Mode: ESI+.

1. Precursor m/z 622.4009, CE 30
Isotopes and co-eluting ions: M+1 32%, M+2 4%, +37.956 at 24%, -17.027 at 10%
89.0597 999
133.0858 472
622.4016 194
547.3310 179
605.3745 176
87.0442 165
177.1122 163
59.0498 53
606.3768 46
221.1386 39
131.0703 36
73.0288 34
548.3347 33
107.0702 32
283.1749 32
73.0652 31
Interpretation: Ion C27H60NO14+, likely [M+NH4]+ of C27H56O14; structure open. Retention time: 461 s.
Possible structures for C27H56O14 [M+NH4]+ (probability): COCCOCCOCCOCCOCCOCCOCCOCCOCCOCCOCCOCCOCCO, p=0.30; CC(O)COCCOCCOCCOCCOCCOCCOCCOCCOCCOCCOCCOCCO (in silico), p=0.04; not listed, p=0.66

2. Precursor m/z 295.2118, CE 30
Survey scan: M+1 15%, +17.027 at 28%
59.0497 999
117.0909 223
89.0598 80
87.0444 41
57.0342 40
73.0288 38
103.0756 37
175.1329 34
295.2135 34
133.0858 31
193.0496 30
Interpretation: Ion C14H31O6+, likely [M+H]+ of C14H30O6; structure open. Retention time: 472 s.
Possible structures for C14H30O6 [M+H]+ (probability): COCCOCCCOCCCOCCOCCOC (in silico), p=0.08; CC(O)COCC(C)OCCOC(C)COCC(C)O, p=0.06; CC(O)COC(C)COCCOCC(C)OCC(C)O, p=0.05; OCCCOCCCOCCCOCCOCCCO (in silico), p=0.03; not listed, p=0.78

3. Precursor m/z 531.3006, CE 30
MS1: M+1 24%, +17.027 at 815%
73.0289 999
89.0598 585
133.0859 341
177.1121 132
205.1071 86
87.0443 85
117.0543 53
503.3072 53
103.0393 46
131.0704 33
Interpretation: Ion C23H47O13+, likely [M+H]+ of C23H46O13; structure open. Retention time: 460 s.
Possible structures for C23H46O13 [M+H]+ (probability): COC(=O)COCCOCCOCCOCCOCCOCCOCCOCCOCCOCCO, p=0.30; O=C(O)CCOCCOCCOCCOCCOCCOCCOCCOCCOCCOCCO, p=0.27; not listed, p=0.43

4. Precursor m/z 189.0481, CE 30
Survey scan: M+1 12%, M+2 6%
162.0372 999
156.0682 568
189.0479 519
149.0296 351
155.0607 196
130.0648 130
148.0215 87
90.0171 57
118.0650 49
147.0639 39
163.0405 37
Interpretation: Ion C10H9N2S+, likely [M+H]+ of C10H8N2S; structure open. Retention time: 453 s.

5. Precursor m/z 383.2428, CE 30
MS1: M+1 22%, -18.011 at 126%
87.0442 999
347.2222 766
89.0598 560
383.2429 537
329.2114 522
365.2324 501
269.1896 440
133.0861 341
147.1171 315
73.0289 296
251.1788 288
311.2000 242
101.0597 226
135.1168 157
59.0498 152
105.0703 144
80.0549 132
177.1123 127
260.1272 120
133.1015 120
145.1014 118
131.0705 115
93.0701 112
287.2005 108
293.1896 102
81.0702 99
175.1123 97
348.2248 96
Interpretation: Composition C21H35O6+; not identified further. Retention time: 462 s.

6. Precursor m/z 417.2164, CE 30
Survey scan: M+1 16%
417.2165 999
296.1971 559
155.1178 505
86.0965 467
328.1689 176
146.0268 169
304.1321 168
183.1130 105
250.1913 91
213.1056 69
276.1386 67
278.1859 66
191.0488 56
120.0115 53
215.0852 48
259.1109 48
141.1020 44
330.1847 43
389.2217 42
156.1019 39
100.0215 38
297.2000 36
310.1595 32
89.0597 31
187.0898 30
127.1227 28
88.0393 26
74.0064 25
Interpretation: Composition C18H33N4O5S+; not identified further. Retention time: 458 s.

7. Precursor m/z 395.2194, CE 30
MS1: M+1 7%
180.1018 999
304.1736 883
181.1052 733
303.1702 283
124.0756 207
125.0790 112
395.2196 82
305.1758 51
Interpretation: No confident match or formula. Retention time: 485 s.

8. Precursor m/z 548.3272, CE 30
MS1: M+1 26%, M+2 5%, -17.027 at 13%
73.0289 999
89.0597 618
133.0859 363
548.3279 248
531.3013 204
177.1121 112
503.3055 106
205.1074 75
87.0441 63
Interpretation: Ion C23H50NO13+, likely [M+NH4]+ of C23H46O13; structure open. Retention time: 456 s.
Possible structures for C23H46O13 [M+NH4]+ (probability): O=COCCOCCOCCOCCOCCOCCOCCOCCOCCOCCOCCO (in silico), p=0.20; not listed, p=0.80

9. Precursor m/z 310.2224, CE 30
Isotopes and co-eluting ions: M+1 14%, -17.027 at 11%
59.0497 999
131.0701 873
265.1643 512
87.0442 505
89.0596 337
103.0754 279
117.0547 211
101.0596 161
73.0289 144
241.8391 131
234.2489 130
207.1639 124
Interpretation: Composition C14H32NO6+; not identified further. Retention time: 453 s.

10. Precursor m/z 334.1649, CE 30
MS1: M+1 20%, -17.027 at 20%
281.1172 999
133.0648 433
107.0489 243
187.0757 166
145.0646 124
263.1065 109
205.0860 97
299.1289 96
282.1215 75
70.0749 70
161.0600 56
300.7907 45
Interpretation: Composition C18H24NO5+; not identified further. Retention time: 482 s.

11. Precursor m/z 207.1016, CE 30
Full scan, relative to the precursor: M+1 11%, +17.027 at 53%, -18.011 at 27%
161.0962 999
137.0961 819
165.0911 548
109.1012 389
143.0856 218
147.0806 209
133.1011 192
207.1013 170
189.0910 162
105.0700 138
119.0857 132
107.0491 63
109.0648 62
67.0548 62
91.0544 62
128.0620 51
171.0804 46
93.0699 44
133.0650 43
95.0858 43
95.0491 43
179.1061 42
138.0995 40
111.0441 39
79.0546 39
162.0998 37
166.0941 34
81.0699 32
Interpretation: Level 3: related to the [M+H]+ ion of Trolox, Cc1c(C)c2c(c(C)c1O)CCC(C)(C(=O)O)O2, with -C2H4O (-44.0262 Da). Ion C12H15O3+, neutral C12H14O3. The scaffold is a hypothesis. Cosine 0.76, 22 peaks. Retention time: 478 s.

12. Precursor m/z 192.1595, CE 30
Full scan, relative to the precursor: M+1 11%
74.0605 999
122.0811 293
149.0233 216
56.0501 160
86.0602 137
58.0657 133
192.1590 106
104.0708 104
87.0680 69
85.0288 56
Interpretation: Tentative composition C9H22NO3+. Retention time: 473 s.

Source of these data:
Mass spectrometer: Thermo Scientific Q Exactive Plus
